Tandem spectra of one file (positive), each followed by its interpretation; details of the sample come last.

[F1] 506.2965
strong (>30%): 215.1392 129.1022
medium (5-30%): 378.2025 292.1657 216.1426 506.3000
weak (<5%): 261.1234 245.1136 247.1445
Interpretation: Likely formula C25H39N5O6 ([M+H]+, ion C25H40N5O6+). Class: Polypeptides. Retention time: 1.4 min.
Candidates for C25H39N5O6 [M+H]+, with the chance of each: CC(C)C(NC(=O)C1CCCN1C(=O)C(Cc1ccc(O)cc1)NC(=O)C(N)CCCCN)C(=O)O (in silico) 0.21; something else 0.79
Peak formulas, by exact mass: 215.1392 C10H19N2O3+; 245.1136 C10H17N2O5+; 247.1445 C14H19N2O2+; 261.1234 C14H17N2O3+; 292.1657 C15H22N3O3+; 378.2025 C19H28N3O5+; 506.3000 precursor

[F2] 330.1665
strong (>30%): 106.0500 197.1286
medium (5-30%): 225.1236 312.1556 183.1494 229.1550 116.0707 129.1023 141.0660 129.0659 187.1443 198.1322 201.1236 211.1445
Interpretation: Likely formula C14H23N3O6 ([M+H]+, ion C14H24N3O6+). Retention time: 1.4 min.
Peak formulas, by exact mass: 106.0500 C3H8NO3+; 116.0707 C5H10NO2+; 129.0659 C5H9N2O2+; 141.0660 C6H9N2O2+; 183.1494 C10H19N2O+; 187.1443 C9H19N2O2+; 197.1286 C10H17N2O2+; 201.1236 C9H17N2O3+; 211.1445 C11H19N2O2+; 225.1236 C11H17N2O3+; 229.1550 C11H21N2O3+; 312.1556 C14H22N3O5+ (H2O lost)

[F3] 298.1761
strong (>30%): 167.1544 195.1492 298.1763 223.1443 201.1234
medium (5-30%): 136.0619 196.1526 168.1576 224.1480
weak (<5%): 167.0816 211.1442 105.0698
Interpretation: Ion formula probably C14H24N3O4+. Retention time: 1.4 min.
Peak formulas, by exact mass: 167.0816 C8H11N2O2+; 167.1544 C10H19N2+; 195.1492 C11H19N2O+; 201.1234 C9H17N2O3+ (C5H7NO lost); 223.1443 C12H19N2O2+ (C2H5NO2 lost); 298.1763 precursor

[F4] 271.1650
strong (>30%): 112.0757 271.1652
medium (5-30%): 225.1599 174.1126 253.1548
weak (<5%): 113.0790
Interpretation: Likely formula C13H22N2O4 ([M+H]+, ion C13H23N2O4+). Class: Carboxylic acids and derivatives. Retention time: 1.4 min.
Peak formulas, by exact mass: 112.0757 C6H10NO+; 174.1126 C8H16NO3+ (C5H7NO lost); 225.1599 C12H21N2O2+ (CH2O2 lost); 253.1548 C13H21N2O3+ (H2O lost); 271.1652 precursor

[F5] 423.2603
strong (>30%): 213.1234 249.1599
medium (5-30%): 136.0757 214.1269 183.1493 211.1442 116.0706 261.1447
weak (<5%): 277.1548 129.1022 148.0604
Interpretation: Likely formula C21H34N4O5 ([M+H]+, ion C21H35N4O5+). Class: Polypeptides. Retention time: 1.5 min.
Candidates for C21H34N4O5 [M+H]+, with the chance of each: CCC(C)C(NC(=O)C1CCCN1)C(=O)N1CCCC1C(=O)N1CCCC1C(=O)O (in silico) 0.07; CC(C)CC(NC(=O)C1CCCN1)C(=O)N1CCCC1C(=O)N1CCCC1C(=O)O (in silico) 0.05; something else 0.88
Peak formulas, by exact mass: 116.0706 C5H10NO2+; 183.1493 C10H19N2O+; 211.1442 C11H19N2O2+; 213.1234 C10H17N2O3+; 249.1599 C14H21N2O2+; 261.1447 C11H21N2O5+; 277.1548 C15H21N2O3+

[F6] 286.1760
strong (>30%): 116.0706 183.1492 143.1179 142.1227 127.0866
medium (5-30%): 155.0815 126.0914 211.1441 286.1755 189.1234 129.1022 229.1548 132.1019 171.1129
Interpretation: Likely formula C13H23N3O4 ([M+H]+, ion C13H24N3O4+). Retention time: 1.5 min.
Peak formulas, by exact mass: 116.0706 C5H10NO2+; 126.0914 C7H12NO+; 127.0866 C6H11N2O+; 132.1019 C6H14NO2+; 142.1227 C8H16NO+; 143.1179 C7H15N2O+; 155.0815 C7H11N2O2+; 171.1129 C8H15N2O2+; 183.1492 C10H19N2O+; 189.1234 C8H17N2O3+ (C5H7NO lost); 211.1441 C11H19N2O2+ (C2H5NO2 lost); 229.1548 C11H21N2O3+ (C2H3NO lost); 286.1755 precursor

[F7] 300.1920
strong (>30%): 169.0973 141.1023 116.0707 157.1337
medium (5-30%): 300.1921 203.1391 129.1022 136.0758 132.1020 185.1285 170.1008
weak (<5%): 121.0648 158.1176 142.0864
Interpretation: Likely formula C14H25N3O4 ([M+H]+, ion C14H26N3O4+). Retention time: 1.5 min.
Peak formulas, by exact mass: 116.0707 C5H10NO2+; 121.0648 C8H9O+; 132.1020 C6H14NO2+; 141.1023 C7H13N2O+; 142.0864 C7H12NO2+; 157.1337 C8H17N2O+; 158.1176 C8H16NO2+; 169.0973 C8H13N2O2+; 185.1285 C9H17N2O2+; 203.1391 C9H19N2O3+ (C5H7NO lost); 300.1921 precursor

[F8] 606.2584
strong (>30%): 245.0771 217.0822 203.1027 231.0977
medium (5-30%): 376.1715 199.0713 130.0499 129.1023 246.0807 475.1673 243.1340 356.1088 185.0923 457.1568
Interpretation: Likely formula C24H39N5O13 ([M+H]+, ion C24H40N5O13+). Retention time: 1.5 min.
Peak formulas, by exact mass: 130.0499 C5H8NO3+; 185.0923 C8H13N2O3+; 199.0713 C8H11N2O4+; 203.1027 C8H15N2O4+; 217.0822 C8H13N2O5+; 231.0977 C9H15N2O5+; 243.1340 C11H19N2O4+; 245.0771 C9H13N2O6+; 356.1088 C14H18N3O8+; 376.1715 C15H26N3O8+; 457.1568 C18H25N4O10+; 475.1673 C18H27N4O11+

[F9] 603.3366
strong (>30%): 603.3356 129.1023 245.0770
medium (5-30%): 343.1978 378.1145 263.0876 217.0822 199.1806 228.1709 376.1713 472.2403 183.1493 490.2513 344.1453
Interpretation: Likely formula C26H46N6O10 ([M+H]+, ion C26H47N6O10+). Retention time: 1.5 min.
Peak formulas, by exact mass: 183.1493 C10H19N2O+; 199.1806 C11H23N2O+; 217.0822 C8H13N2O5+; 228.1709 C11H22N3O2+; 245.0770 C9H13N2O6+; 263.0876 C9H15N2O7+; 344.1453 C14H22N3O7+; 376.1713 C15H26N3O8+; 378.1145 C13H20N3O10+; 472.2403 C20H34N5O8+; 490.2513 C20H36N5O9+; 603.3356 precursor

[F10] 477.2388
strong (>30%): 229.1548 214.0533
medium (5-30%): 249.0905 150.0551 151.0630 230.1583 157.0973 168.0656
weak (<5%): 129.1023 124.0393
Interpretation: Ion formula C20H37N4O7S+; adduct and structure open. Class: Polypeptides. Retention time: 1.5 min.
Peak formulas, by exact mass: 150.0551 C8H8NO2+; 151.0630 C8H9NO2+•; 157.0973 C7H13N2O2+; 168.0656 C8H10NO3+; 214.0533 C9H12NO3S+; 229.1548 C11H21N2O3+

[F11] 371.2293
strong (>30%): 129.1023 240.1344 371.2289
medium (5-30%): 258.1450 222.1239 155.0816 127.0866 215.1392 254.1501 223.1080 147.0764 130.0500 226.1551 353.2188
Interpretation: Ion formula C17H31N4O5+; adduct and structure open. Retention time: 1.6 min.
Peak formulas, by exact mass: 127.0866 C6H11N2O+; 130.0500 C5H8NO3+; 147.0764 C5H11N2O3+; 155.0816 C7H11N2O2+; 215.1392 C10H19N2O3+; 222.1239 C11H16N3O2+; 223.1080 C11H15N2O3+; 226.1551 C11H20N3O2+; 240.1344 C11H18N3O3+; 254.1501 C12H20N3O3+; 258.1450 C11H20N3O4+; 353.2188 C17H29N4O4+ (H2O lost); 371.2289 precursor

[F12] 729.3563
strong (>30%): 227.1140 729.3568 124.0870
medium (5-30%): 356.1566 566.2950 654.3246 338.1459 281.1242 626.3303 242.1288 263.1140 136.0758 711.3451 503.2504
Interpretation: Likely formula C34H48N8O10 ([M+H]+, ion C34H49N8O10+). Class: Polypeptides. Retention time: 1.6 min.
Peak formulas, by exact mass: 124.0870 C6H10N3+; 227.1140 C9H15N4O3+; 242.1288 C14H16N3O+; 263.1140 C12H15N4O3+; 626.3303 C31H44N7O7+; 654.3246 C32H44N7O8+ (C2H5NO2 lost); 711.3451 C34H47N8O9+ (H2O lost); 729.3568 precursor

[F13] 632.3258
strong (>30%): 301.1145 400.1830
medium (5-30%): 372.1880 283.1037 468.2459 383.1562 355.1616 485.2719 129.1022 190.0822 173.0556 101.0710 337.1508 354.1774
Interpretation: Likely formula C26H45N7O11 ([M+H]+, ion C26H46N7O11+). Retention time: 1.6 min.
Peak formulas, by exact mass: 101.0710 C4H9N2O+; 173.0556 C6H9N2O4+; 190.0822 C6H12N3O4+; 301.1145 C11H17N4O6+

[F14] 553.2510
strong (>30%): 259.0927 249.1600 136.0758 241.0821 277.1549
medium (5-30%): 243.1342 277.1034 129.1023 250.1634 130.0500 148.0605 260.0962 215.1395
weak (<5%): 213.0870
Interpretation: Likely formula C25H36N4O10 ([M+H]+, ion C25H37N4O10+). Class: Polypeptides. Retention time: 1.7 min.
Peak formulas, by exact mass: 130.0500 C5H8NO3+; 148.0605 C5H10NO4+; 213.0870 C9H13N2O4+; 215.1395 C10H19N2O3+; 241.0821 C10H13N2O5+; 243.1342 C11H19N2O4+; 249.1600 C14H21N2O2+; 259.0927 C10H15N2O6+; 277.1034 C10H17N2O7+; 277.1549 C15H21N2O3+

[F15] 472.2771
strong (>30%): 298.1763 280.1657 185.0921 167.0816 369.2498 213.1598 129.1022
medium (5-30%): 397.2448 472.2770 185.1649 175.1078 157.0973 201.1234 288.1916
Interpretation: Likely formula C21H37N5O7 ([M+H]+, ion C21H38N5O7+). Retention time: 1.7 min.
Peak formulas, by exact mass: 157.0973 C7H13N2O2+; 167.0816 C8H11N2O2+; 175.1078 C7H15N2O3+; 185.0921 C8H13N2O3+; 185.1649 C10H21N2O+; 201.1234 C9H17N2O3+; 213.1598 C11H21N2O2+; 280.1657 C14H22N3O3+; 288.1916 C13H26N3O4+; 298.1763 C14H24N3O4+; 369.2498 C18H33N4O4+; 397.2448 C19H33N4O5+ (C2H5NO2 lost); 472.2770 precursor

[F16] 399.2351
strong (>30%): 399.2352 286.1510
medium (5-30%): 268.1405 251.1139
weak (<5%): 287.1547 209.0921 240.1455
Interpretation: Likely formula C17H30N6O5 ([M+H]+, ion C17H31N6O5+). Retention time: 1.7 min.
Peak formulas, by exact mass: 209.0921 C10H13N2O3+; 240.1455 C10H18N5O2+; 251.1139 C11H15N4O3+; 268.1405 C11H18N5O3+; 286.1510 C11H20N5O4+; 399.2352 precursor

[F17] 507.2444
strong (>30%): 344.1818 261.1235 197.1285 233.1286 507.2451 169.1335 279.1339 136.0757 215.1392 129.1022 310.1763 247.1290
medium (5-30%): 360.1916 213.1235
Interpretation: Likely formula C24H34N4O8 ([M+H]+, ion C24H35N4O8+). Class: Polypeptides. Retention time: 1.7 min.
Candidates for C24H34N4O8 [M+H]+, with the chance of each: CC(C)C(NC(=O)C1CCCN1C(=O)C(N)Cc1ccc(O)cc1)C(=O)NC(CCC(=O)O)C(=O)O (in silico) 0.16; something else 0.84
Peak formulas, by exact mass: 169.1335 C9H17N2O+; 197.1285 C10H17N2O2+; 213.1235 C10H17N2O3+; 215.1392 C10H19N2O3+; 233.1286 C13H17N2O2+; 247.1290 C10H19N2O5+; 261.1235 C14H17N2O3+; 279.1339 C14H19N2O4+; 310.1763 C15H24N3O4+; 344.1818 C15H26N3O6+; 360.1916 C19H26N3O4+; 507.2451 precursor

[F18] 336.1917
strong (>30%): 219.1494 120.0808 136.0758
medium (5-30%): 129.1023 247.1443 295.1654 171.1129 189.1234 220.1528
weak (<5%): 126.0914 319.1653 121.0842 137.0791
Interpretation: Likely formula C17H25N3O4 ([M+H]+, ion C17H26N3O4+). Retention time: 1.7 min.
Peak formulas, by exact mass: 126.0914 C7H12NO+; 171.1129 C8H15N2O2+; 189.1234 C8H17N2O3+; 219.1494 C13H19N2O+; 247.1443 C14H19N2O2+ (C3H7NO2 lost); 295.1654 C15H23N2O4+ (C2H3N lost)

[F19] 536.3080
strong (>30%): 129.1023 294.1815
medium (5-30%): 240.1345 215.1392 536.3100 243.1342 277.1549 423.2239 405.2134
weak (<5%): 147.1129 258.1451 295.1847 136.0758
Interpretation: Likely formula C26H41N5O7 ([M+H]+, ion C26H42N5O7+). Retention time: 1.7 min.
Peak formulas, by exact mass: 147.1129 C6H15N2O2+; 215.1392 C10H19N2O3+; 240.1345 C11H18N3O3+; 243.1342 C11H19N2O4+; 258.1451 C11H20N3O4+; 277.1549 C15H21N2O3+; 294.1815 C15H24N3O3+; 405.2134 C20H29N4O5+; 423.2239 C20H31N4O6+; 536.3100 precursor

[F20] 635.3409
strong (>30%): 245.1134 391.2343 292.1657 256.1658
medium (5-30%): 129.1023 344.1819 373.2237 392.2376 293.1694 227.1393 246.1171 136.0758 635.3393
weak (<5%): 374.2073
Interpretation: Likely formula C30H46N6O9 ([M+H]+, ion C30H47N6O9+). Class: Carboxylic acids and derivatives. Retention time: 1.8 min.
Candidates for C30H46N6O9 [M+H]+, with the chance of each: CC(C)C(NC(=O)C(CCCCN)NC(=O)C(N)Cc1ccc(O)cc1)C(=O)N1CCCC1C(=O)NC(CCC(=O)O)C(=O)O (in silico) 0.16; something else 0.84
Peak formulas, by exact mass: 227.1393 C11H19N2O3+; 245.1134 C10H17N2O5+; 256.1658 C12H22N3O3+; 292.1657 C15H22N3O3+; 344.1819 C15H26N3O6+; 374.2073 C20H28N3O4+; 635.3393 precursor

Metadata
Organism or sample type: Pleomorphomonas sp. CF100
Acquired on: Q Exactive
Preparation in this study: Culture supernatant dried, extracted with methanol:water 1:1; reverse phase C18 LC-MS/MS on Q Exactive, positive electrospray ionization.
Strain: Pleomorphomonas sp. CF100
Material: culture supernatant
Method: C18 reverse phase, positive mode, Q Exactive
Extract: methanol-water (1:1)
Medium: R2A
Dataset: Populus trees 153 microbial isolates
